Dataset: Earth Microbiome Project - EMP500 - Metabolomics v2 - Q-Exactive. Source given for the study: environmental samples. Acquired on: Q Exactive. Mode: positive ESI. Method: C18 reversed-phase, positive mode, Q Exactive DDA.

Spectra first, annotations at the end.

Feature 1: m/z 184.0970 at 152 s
69.0704,2; 70.0657,2; 81.0700,3; 84.0808,7 "C5H10N+ (loss of C4H4O3)"; 95.0855,6 "C7H11+ (loss of C2H3NO3)"; 96.0810,3; 99.0440,2; 100.0476,5; 110.0599,9 "C6H8NO+ (loss of C3H6O2)"; 110.0967,3; 114.0187,2; 122.0965,5 "C8H12N+ (loss of CH2O3)"; 123.0804,4 "C8H11O+ (loss of CH3NO2)"; 124.0758,100 "C7H10NO+ (loss of C2H4O2)"; 138.0543,2; 138.0633,2; 138.0910,29 "C8H12NO+ (loss of CH2O2)"; 166.0494,3; 166.0858,32 "C9H12NO2+ (loss of H2O)"; 166.1227,4; 166.1432,3; 166.1593,6; 167.1066,2; 184.0967,68 "C9H14NO3+ (precursor)"
Feature 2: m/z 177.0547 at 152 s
55.0184,1 "C3H3O+ (loss of C7H6O2)"; 71.0131,1 "C3H3O2+ (loss of C7H6O)"; 79.0545,2 "C6H7+ (loss of C4H2O3)"; 91.0543,4 "C7H7+ (loss of C3H2O3)"; 93.0699,8 "C7H9+ (loss of C3O3)"; 95.0492,2 "C6H7O+ (loss of C4H2O2)"; 103.0543,5 "C8H7+ (loss of C2H2O3)"; 105.0700,3 "C8H9+ (loss of C2O3)"; 106.0650,2; 107.0491,2 "C7H7O+ (loss of C3H2O2)"; 107.0855,3; 117.0701,1; 121.0649,7 "C8H9O+ (loss of C2O2)"; 121.1012,4; 131.0493,2 "C9H7O+ (loss of CH2O2)"; 131.0856,6; 133.1012,2; 134.0600,6; 135.0803,3; 135.1164,1; 145.0282,1 "C9H5O2+ (loss of CH4O)"; 149.0598,8 "C9H9O2+ (loss of CO)"; 149.0961,7; 159.0439,2 "C10H7O2+ (loss of H2O)"; 159.0555,3; 159.0802,2; 159.1170,3; 177.0544,100 "C10H9O3+ (precursor)"
Feature 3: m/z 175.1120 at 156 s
55.0182,2 "C3H3O+ (loss of C9H12)"; 69.0337,2 "C4H5O+ (loss of C8H10)"; 81.0697,2 "C6H9+ (loss of C6H6O)"; 91.0541,10 "C7H7+ (loss of C5H8O)"; 93.0698,3 "C7H9+ (loss of C5H6O)"; 95.0489,2 "C6H7O+ (loss of C6H8)"; 103.0538,2 "C8H7+ (loss of C4H8O)"; 105.0699,20 "C8H9+ (loss of C4H6O)"; 107.0489,2 "C7H7O+ (loss of C5H8)"; 107.0854,2 "C8H11+ (loss of C4H4O)"; 117.0695,2 "C9H9+ (loss of C3H6O)"; 118.0650,5; 119.0488,3 "C8H7O+ (loss of C4H8)"; 119.0856,23 "C9H11+ (loss of C3H4O)"; 129.0697,5 "C10H9+ (loss of C2H6O)"; 131.0856,7; 133.0652,6 "C9H9O+ (loss of C3H6)"; 133.1012,23; 142.0778,6 "C11H10+•"; 144.0440,3; 145.1008,2; 146.0720,2; 147.0434,3; 147.0803,14 "C10H11O+ (loss of C2H4)"; 147.1168,16; 157.1012,15; 160.0884,6 "C11H12O+•"; 175.1111,100 "C12H15O+ (precursor)"
Feature 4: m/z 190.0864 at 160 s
118.0652,1; 144.0443,4 "C9H6NO+ (loss of C2H6O)"; 144.0808,52 "C10H10N+ (loss of CH2O2)"; 145.1016,1; 146.0601,2; 148.0750,3 "C9H10NO+ (loss of C2H2O)"; 162.0549,7 "C9H8NO2+ (loss of C2H4)"; 162.0918,1; 172.0391,1; 172.0765,1; 175.0488,2; 175.0629,1; 190.0862,100 "C11H12NO2+ (precursor)"
Feature 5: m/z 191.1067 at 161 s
69.0701,4 "C5H9+ (loss of C7H6O2)"; 79.0543,4 "C6H7+ (loss of C6H8O2)"; 91.0543,9 "C7H7+ (loss of C5H8O2)"; 93.0700,10 "C7H9+ (loss of C5H6O2)"; 105.0700,14 "C8H9+ (loss of C4H6O2)"; 107.0856,16 "C8H11+ (loss of C4H4O2)"; 117.0700,9 "C9H9+ (loss of C3H6O2)"; 119.0856,11 "C9H11+ (loss of C3H4O2)"; 121.0650,13 "C8H9O+ (loss of C4H6O)"; 121.1013,10; 131.0856,42; 133.1012,17; 135.0804,12 "C9H11O+ (loss of C3H4O)"; 135.1167,7; 145.0650,21 "C10H9O+ (loss of C2H6O)"; 145.0842,7; 145.1012,50; 147.1168,9; 149.0596,4 "C9H9O2+ (loss of C3H6)"; 149.0963,17 "C10H13O+ (loss of C2H2O)"; 149.1327,5; 158.0730,6 "C11H10O+•"; 163.0751,9 "C10H11O2+ (loss of C2H4)"; 163.1118,21 "C11H15O+ (loss of CO)"; 173.0961,22 "C12H13O+ (loss of H2O)"; 173.1326,14; 176.0827,3; 191.1062,100 "C12H15O2+ (precursor)"
Feature 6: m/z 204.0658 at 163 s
145.1014,4; 159.1174,4; 162.0550,100 "C9H8NO2+ (loss of C2H2O)"; 176.0705,13 "C10H10NO2+ (loss of CO)"; 186.0550,3; 187.0502,8; 187.1117,3; 190.0499,28 "C10H8NO3+ (loss of CH2)"; 204.0653,76 "C11H10NO3+ (precursor)"
Feature 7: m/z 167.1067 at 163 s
55.0183,4; 67.0546,3; 69.0337,3; 71.0495,5 "C4H7O+ (loss of C6H8O)"; 79.0544,13 "C6H7+ (loss of C4H8O2)"; 81.0701,14 "C6H9+ (loss of C4H6O2)"; 83.0494,4 "C5H7O+ (loss of C5H8O)"; 84.9598,14; 91.0541,6 "C7H7+ (loss of C3H8O2)"; 93.0699,26 "C7H9+ (loss of C3H6O2)"; 95.0854,6 "C7H11+ (loss of C3H4O2)"; 97.0648,10 "C6H9O+ (loss of C4H6O)"; 102.9701,4; 105.0699,7 "C8H9+ (loss of C2H6O2)"; 107.0855,100 "C8H11+ (loss of C2H4O2)"; 109.0648,29 "C7H9O+ (loss of C3H6O)"; 111.0805,4 "C7H11O+ (loss of C3H4O)"; 121.0647,11 "C8H9O+ (loss of C2H6O)"; 121.1011,49; 123.0804,7 "C8H11O+ (loss of C2H4O)"; 125.0597,7 "C7H9O2+ (loss of C3H6)"; 125.0960,9 "C8H13O+ (loss of C2H2O)"; 127.0758,4; 131.0854,6; 139.1118,5 "C9H15O+ (loss of CO)"; 149.0597,7; 149.0961,78 "C10H13O+ (loss of H2O)"; 167.1066,63 "C10H15O2+ (precursor)"
Feature 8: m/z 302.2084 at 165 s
69.0701,5 "C5H9+"; 70.0652,4; 81.0699,5 "C6H9+"; 86.0965,100 "C5H12N+"; 99.0433,4; 102.0919,7 "C5H12NO+"; 107.0851,4; 120.0809,4 "C8H10N+ (loss of C6H18N2O4)"; 132.1017,20 "C6H14NO2+ (loss of C8H14N2O2)"; 136.0753,5 "C8H10NO+ (loss of C6H18N2O3)"; 143.1178,28 "C7H15N2O+ (loss of C7H13NO3)"; 149.0961,4 "C10H13O+ (loss of C4H15N3O3)"; 159.1177,4; 171.1129,13; 174.1279,4 "C12H16N+ (loss of C2H12N2O4)"; 189.1235,14 "C8H17N2O3+ (loss of C6H11NO)"; 236.0216,4; 239.1292,5; 249.1494,5; 256.0968,5; 257.0906,4; 258.0785,4; 284.0575,5; 284.1354,6; 284.1642,14; 302.2103,28 "C14H28N3O4+ (precursor)"
Feature 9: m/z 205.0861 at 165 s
91.0542,2 "C7H7+ (loss of C5H6O3)"; 93.0699,2 "C7H9+ (loss of C5H4O3)"; 105.0699,5 "C8H9+ (loss of C4H4O3)"; 107.0856,3 "C8H11+ (loss of C4H2O3)"; 117.0697,2 "C9H9+ (loss of C3H4O3)"; 119.0855,4 "C9H11+ (loss of C3H2O3)"; 121.0648,4 "C8H9O+ (loss of C4H4O2)"; 121.1011,3; 131.0854,7; 133.1011,4; 135.0804,3 "C9H11O+ (loss of C3H2O2)"; 143.0856,2 "C11H11+ (loss of CH2O3)"; 145.0651,2 "C10H9O+ (loss of C2H4O2)"; 145.1012,12; 146.0724,6 "C10H10O+•"; 147.0804,2 "C10H11O+ (loss of C2H2O2)"; 149.0961,8 "C10H13O+ (loss of C2O2)"; 159.0806,5 "C11H11O+ (loss of CH2O2)"; 159.1169,8; 161.0962,5 "C11H13O+ (loss of CO2)"; 162.1027,5; 163.1117,4; 177.0910,6 "C11H13O2+ (loss of CO)"; 177.1272,3; 187.0744,2; 187.1118,5; 188.0822,11; 205.0858,100 "C12H13O3+ (precursor)"
Feature 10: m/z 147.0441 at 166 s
65.0390,2; 91.0543,44 "C7H7+ (loss of C2O2)"; 105.0700,10; 119.0492,100 "C8H7O+ (loss of CO)"; 119.0856,19; 124.0150,3; 147.0441,85 "C9H7O2+ (precursor)"
Feature 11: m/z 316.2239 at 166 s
86.0966,100 "C5H12N+"; 132.1023,10 "C6H14NO2+ (loss of C9H16N2O2)"; 157.1337,58 "C8H17N2O+ (loss of C7H13NO3)"; 185.1286,27 "C9H17N2O2+ (loss of C6H13NO2)"; 203.1391,12 "C9H19N2O3+ (loss of C6H11NO)"; 298.1098,2; 298.1471,2; 298.1780,3
Feature 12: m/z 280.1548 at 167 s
67.0546,5 "C5H7+"; 71.0495,6 "C4H7O+"; 85.0649,6 "C5H9O+ (loss of C10H13NO3)"; 86.0966,94 "C5H12N+ (loss of C10H10O4)"; 87.0998,43; 91.0544,4; 95.0491,9 "C6H7O+ (loss of C9H15NO3)"; 113.0597,44 "C6H9O2+ (loss of C9H13NO2)"; 120.0808,17 "C8H10N+ (loss of C7H12O4)"; 121.0843,17; 135.0806,2; 137.0597,59 "C8H9O2+ (loss of C7H13NO2)"; 166.0864,6 "C9H12NO2+ (loss of C6H10O2)"; 167.0898,9; 189.0911,19 "C12H13O2+ (loss of C3H9NO2)"; 196.0650,17; 203.1078,4; 231.1019,6 "C14H15O3+ (loss of CH7NO)"; 248.0548,2; 249.1122,100 "C14H17O4+ (loss of CH5N)"; 262.1107,4; 262.1447,3; 280.1544,47 "C15H22NO4+ (precursor)"
Feature 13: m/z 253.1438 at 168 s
71.0494,44 "C4H7O+ (loss of C10H14O3)"; 99.0442,39 "C5H7O2+ (loss of C9H14O2)"; 107.0854,48 "C8H11+ (loss of C6H10O4)"; 109.0650,61 "C7H9O+ (loss of C7H12O3)"; 109.1010,43 "C8H13+ (loss of C6H8O4)"; 119.0855,61 "C9H11+ (loss of C5H10O4)"; 133.1011,64; 135.0804,40 "C9H11O+ (loss of C5H10O3)"; 137.0960,64 "C9H13O+ (loss of C5H8O3)"; 145.1014,37; 147.0802,53 "C10H11O+ (loss of C4H10O3)"; 147.1169,45; 149.0959,50 "C10H13O+ (loss of C4H8O3)"; 161.0962,63 "C11H13O+ (loss of C3H8O3)"; 161.1328,37; 165.0909,61 "C10H13O2+ (loss of C4H8O2)"; 175.1117,59 "C12H15O+ (loss of C2H6O3)"; 179.1068,43 "C11H15O2+ (loss of C3H6O2)"; 189.0910,58 "C12H13O2+ (loss of C2H8O2)"; 189.1275,54 "C13H17O+ (loss of CH2O2 + H2O)"; 193.0851,44 "C11H13O3+ (loss of C3H8O)"; 193.1219,100 "C12H17O2+ (loss of C2H4O2)"; 207.0998,57; 207.1371,77; 217.1227,40 "C14H17O2+ (loss of 2 H2O)"; 235.0957,41; 235.1311,83; 253.1439,100 "C14H21O4+ (precursor)"
Feature 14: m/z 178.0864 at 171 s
117.0573,15 "C8H7N+•"; 122.0964,3; 132.0807,100 "C9H10N+ (loss of CH2O2)"; 150.0913,24 "C9H12NO+ (loss of CO)"; 160.0757,92 "C10H10NO+ (loss of H2O)"; 178.0861,32 "C10H12NO2+ (precursor)"
Feature 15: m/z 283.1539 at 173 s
71.0494,43 "C4H7O+"; 81.0702,43 "C6H9+"; 93.0700,52 "C7H9+ (loss of C8H14O5)"; 95.0492,57 "C6H7O+ (loss of C9H16O4)"; 95.0857,57 "C7H11+ (loss of C8H12O5)"; 97.0648,39 "C6H9O+ (loss of C9H14O4)"; 99.0442,73 "C5H7O2+ (loss of C10H16O3)"; 105.0701,32 "C8H9+ (loss of C7H14O5)"; 107.0857,39 "C8H11+ (loss of C7H12O5)"; 109.0649,47 "C7H9O+ (loss of C8H14O4)"; 119.0855,40 "C9H11+ (loss of C6H12O5)"; 121.1014,36; 123.0807,48 "C8H11O+ (loss of C7H12O4)"; 133.1013,36; 135.0806,38 "C9H11O+ (loss of C6H12O4)"; 145.1010,45; 149.0236,100 "C8H5O3+ (loss of C7H18O2)"; 149.0961,55 "C10H13O+ (loss of C5H10O4)"; 159.1167,47; 161.0965,43 "C11H13O+ (loss of C4H10O4)"; 201.1271,32 "C14H17O+ (loss of CH6O4)"; 205.1224,46 "C13H17O2+ (loss of C2H6O3)"; 219.1381,42 "C14H19O2+ (loss of CH2O2 + H2O)"; 225.1121,43 "C12H17O4+ (loss of C3H6O)"; 247.1330,78 "C15H19O3+ (loss of 2 H2O)"; 265.0482,59; 265.1407,80; 283.1522,63 "C15H23O5+ (precursor)"
Feature 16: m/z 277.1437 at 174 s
81.0701,15 "C6H9+ (loss of C10H12O4)"; 93.0699,32 "C7H9+ (loss of C9H12O4)"; 109.0649,30 "C7H9O+ (loss of C9H12O3)"; 119.0855,34 "C9H11+ (loss of C7H10O4)"; 127.0754,22 "C7H11O2+ (loss of C9H10O2)"; 135.0802,17 "C9H11O+ (loss of C7H10O3)"; 137.0598,24 "C8H9O2+ (loss of C8H12O2)"; 147.0806,27 "C10H11O+ (loss of C6H10O3)"; 149.0598,31 "C9H9O2+ (loss of C7H12O2)"; 151.0752,14 "C9H11O2+ (loss of C7H10O2)"; 163.0755,23 "C10H11O2+ (loss of C6H10O2)"; 171.1166,20; 175.0754,24 "C11H11O2+ (loss of C5H10O2)"; 175.1115,19 "C12H15O+ (loss of C4H6O3)"; 185.0966,17 "C13H13O+ (loss of C3H8O3)"; 189.0904,15 "C12H13O2+ (loss of C4H8O2)"; 189.1279,17 "C13H17O+ (loss of C3H4O3)"; 193.0859,81 "C11H13O3+ (loss of C5H8O)"; 199.1119,15 "C14H15O+ (loss of C2H6O3)"; 203.1067,22 "C13H15O2+ (loss of C3H6O2)"; 213.0914,23 "C14H13O2+ (loss of C2H8O2)"; 213.1274,22 "C15H17O+ (loss of CH2O2 + H2O)"; 217.1225,39 "C14H17O2+ (loss of C2H4O2)"; 231.1018,34 "C14H15O3+ (loss of C2H6O)"; 231.1380,67 "C15H19O2+ (loss of CH2O2)"; 259.0969,27; 259.1330,33 "C16H19O3+ (loss of H2O)"; 277.1435,100 "C16H21O4+ (precursor)"
Feature 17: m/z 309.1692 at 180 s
93.0700,3; 95.0492,3; 95.0856,3; 97.0648,2; 99.0440,4; 105.0699,2; 107.0854,3; 109.0647,4; 109.1010,2; 119.0492,3; 122.0963,3; 123.0807,4; 125.0600,3; 131.0854,2; 133.1011,3; 137.0458,2; 137.0959,2; 145.1012,3; 147.0441,100 "C9H7O2+ (loss of C8H18O3)"; 149.0962,2; 161.0964,3; 203.1068,2; 231.1384,2; 245.1531,2; 273.1493,3; 291.1195,3; 291.1588,4 "C17H23O4+ (loss of H2O)"; 309.1666,41 "C17H25O5+ (precursor)"
Feature 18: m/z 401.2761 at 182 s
72.0811,41 "C4H10N+"; 81.0700,3; 83.0492,4; 85.0647,3; 86.0965,100 "C5H12N+"; 95.0856,5 "C7H11+"; 99.0440,3; 107.0854,5 "C8H11+"; 119.0853,4; 121.0650,4 "C8H9O+"; 121.1008,3; 123.0803,4; 129.1020,6 "C6H13N2O+"; 132.1016,6 "C6H14NO2+"; 135.0799,3; 137.0596,3; 143.1177,9 "C7H15N2O+"; 144.0810,3; 157.0975,8; 171.1130,8; 185.1649,47 "C10H21N2O+"; 189.1232,8 "C8H17N2O3+"; 213.1595,18 "C11H21N2O2+ (loss of C8H16N2O3)"; 215.1068,3; 225.1599,3; 231.1705,5 "C11H23N2O3+ (loss of C8H14N2O2)"; 270.1812,5 "C13H24N3O3+ (loss of C6H13NO2)"; 288.1907,5
Feature 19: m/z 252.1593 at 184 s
149.0837,4; 206.1540,71 "C13H20NO+ (loss of CH2O2)"; 234.1489,60 "C14H20NO2+ (loss of H2O)"; 252.1594,100 "C14H22NO3+ (precursor)"
Feature 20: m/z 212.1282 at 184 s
67.0546,6 "C5H7+ (loss of C6H11NO3)"; 107.0856,14 "C8H11+ (loss of C3H7NO3)"; 108.0807,3; 109.1012,21 "C8H13+ (loss of C3H5NO3)"; 124.1120,2; 135.0804,2; 136.0758,4; 152.1071,100 "C9H14NO+ (loss of C2H4O2)"; 180.1019,18 "C10H14NO2+ (loss of CH4O)"; 185.0708,7; 194.0275,5; 198.1126,6 "C10H16NO3+ (loss of CH2)"; 212.1282,74 "C11H18NO3+ (precursor)"
Feature 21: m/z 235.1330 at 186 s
83.0494,15 "C5H7O+ (loss of C9H12O2)"; 95.0492,14 "C6H7O+ (loss of C8H12O2)"; 95.0856,14 "C7H11+ (loss of C7H8O3)"; 105.0700,19 "C8H9+ (loss of C6H10O3)"; 107.0856,15 "C8H11+ (loss of C6H8O3)"; 109.0647,12 "C7H9O+ (loss of C7H10O2)"; 119.0856,20 "C9H11+ (loss of C5H8O3)"; 121.0648,22 "C8H9O+ (loss of C6H10O2)"; 121.1013,14; 123.0440,46 "C7H7O2+ (loss of C7H12O)"; 123.0807,16 "C8H11O+ (loss of C6H8O2)"; 133.1013,23; 135.0805,14 "C9H11O+ (loss of C5H8O2)"; 147.1170,20; 149.0963,18 "C10H13O+ (loss of C4H6O2)"; 151.0756,18 "C9H11O2+ (loss of C5H8O)"; 157.1010,12; 161.0963,21 "C11H13O+ (loss of C3H6O2)"; 161.1326,14; 171.1164,12; 175.1118,31 "C12H15O+ (loss of C2H4O2)"; 175.1480,15; 179.1067,88 "C11H15O2+ (loss of C3H4O)"; 189.1273,46 "C13H17O+ (loss of CH2O2)"; 207.1380,39 "C13H19O2+ (loss of CO)"; 217.1225,30 "C14H17O2+ (loss of H2O)"; 217.1581,16; 235.1319,100 "C14H19O3+ (precursor)"
Feature 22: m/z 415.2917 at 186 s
55.0547,2; 72.0811,99 "C4H10N+"; 85.0650,2; 86.0965,100 "C5H12N+"; 95.0492,3; 99.0441,4 "C5H7O2+"; 109.0646,4 "C7H9O+"; 109.1014,3; 119.0855,5 "C9H11+"; 121.1014,3; 123.0809,3; 132.1018,6 "C6H14NO2+"; 135.0812,3; 143.1181,24 "C7H15N2O+"; 149.0960,3; 151.0749,3; 157.1336,59 "C8H17N2O+"; 163.1118,3; 167.0708,4; 171.1130,22; 185.1285,58 "C9H17N2O2+"; 185.1651,7 "C10H21N2O+"; 213.1597,5 "C11H21N2O2+"; 231.1703,43 "C11H23N2O3+ (loss of C9H16N2O2)"; 239.1756,7 "C13H23N2O2+ (loss of C7H16N2O3)"; 245.1862,22 "C12H25N2O3+ (loss of C8H14N2O2)"; 284.1968,15 "C14H26N3O3+ (loss of C6H13NO2)"; 351.1971,3

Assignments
1 (184.0970): Likely formula C9H13NO3 ([M+H]+, ion C9H14NO3+).
Structure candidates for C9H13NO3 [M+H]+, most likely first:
  CC1(C)OC(=O)C2C(=O)NCCC21, p=7%
  O=C(O)CC12CCCN1C(=O)CC2 (in silico), p=4%
  something else, p=89%
2 (177.0547): Composition C10H9O3+; not identified further.
Structure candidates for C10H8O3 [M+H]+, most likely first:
  4-Methylumbelliferone, Cc1cc(=O)oc2cc(O)ccc12, p=10%
  7-hydroxy-3-methyl-2H-chromen-2-one, Cc1cc2ccc(O)cc2oc1=O, p=5%
  Erythrocentaurin, O=Cc1cccc2c1CCOC2=O, p=3%
  something else, p=82%
3 (175.1120): Composition C12H15O+; not identified further.
4 (190.0864): Likely formula C11H11NO2 ([M+H]+, ion C11H12NO2+).
Structure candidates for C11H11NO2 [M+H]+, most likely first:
  2-hydroxy-1-(1H-indol-3-yl)propan-1-one, CC(O)C(=O)c1c[nH]c2ccccc12, p=51%
  something else, p=49%
5 (191.1067): Composition C12H15O2+; not identified further.
6 (204.0658): Likely formula C11H9NO3 ([M+H]+, ion C11H10NO3+). Class: Quinolines and derivatives.
7 (167.1067): Composition C10H15O2+; not identified further.
8 (302.2084): Likely formula C14H27N3O4 ([M+H]+, ion C14H28N3O4+).
9 (205.0861): Composition C12H13O3+; not identified further.
10 (147.0441): Composition C9H7O2+; not identified further.
11 (316.2239): Likely formula C15H29N3O4 ([M+H]+, ion C15H30N3O4+).
Structure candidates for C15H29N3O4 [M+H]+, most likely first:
  Leu-Ala-Leu, CC(C)CC(N)C(=O)NC(C)C(=O)NC(CC(C)C)C(=O)O, p=13%
  something else, p=87%
12 (280.1548): Composition C15H22NO4+; not identified further.
13 (253.1438): Composition C14H21O4+; not identified further.
14 (178.0864): Likely formula C10H11NO2 ([M+H]+, ion C10H12NO2+).
15 (283.1539): Likely formula C15H22O5 ([M+H]+, ion C15H23O5+).
Structure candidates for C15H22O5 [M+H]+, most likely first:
  artemisinin, CC1CCC2C(C)C(=O)OC3OC4(C)CCC1C32OO4, p=30%
  CCC1C(=O)OC2OC3(C)CCC4CCCC1C42OO3, p=8%
  CC1CCC2CC(=O)OC3(C)OC4(C)CCC1C23OO4, p=7%
  CC1CCC2C(C)C(=O)OC3OC4CC1C32OC4(C)O, p=6%
  CC1CCC2C(C)C(=O)OC23C2OOC(C)(CCC13)O2, p=6%
  something else, p=43%
16 (277.1437): Composition C16H21O4+; not identified further.
17 (309.1692): Formula only (level 4): ion C17H25O5+; adduct uncertain.
18 (401.2761): Likely formula C19H36N4O5 ([M+H]+, ion C19H37N4O5+). Class: Polypeptides.
19 (252.1593): Likely formula C14H21NO3 ([M+H]+, ion C14H22NO3+).
Structure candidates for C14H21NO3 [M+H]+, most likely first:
  CC(C)CC(NCCc1ccc(O)cc1)C(=O)O, p=10%
  8-(5-hydroxy-6-methyl-2-pyridinyl)octanoic acid, Cc1nc(CCCCCCCC(=O)O)ccc1O, p=6%
  2-[(2-hydroxy-2-phenylethyl)amino]-4-methylpentanoic acid, CC(C)CC(NCC(O)c1ccccc1)C(=O)O, p=5%
  something else, p=79%
20 (212.1282): Composition C11H18NO3+; not identified further.
21 (235.1330): Composition C14H19O3+; not identified further.
22 (415.2917): Likely formula C20H38N4O5 ([M+H]+, ion C20H39N4O5+). Class: Polypeptides.
Structure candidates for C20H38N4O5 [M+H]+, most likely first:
  CCC(C)C(NC(=O)C(NC(=O)C(NC(=O)C(C)N)C(C)CC)C(C)C)C(=O)O (in silico), p=7%
  CCC(C)C(NC(=O)C(C)N)C(=O)NC(C(=O)NC(CC(C)C)C(=O)O)C(C)C (in silico), p=3%
  something else, p=90%
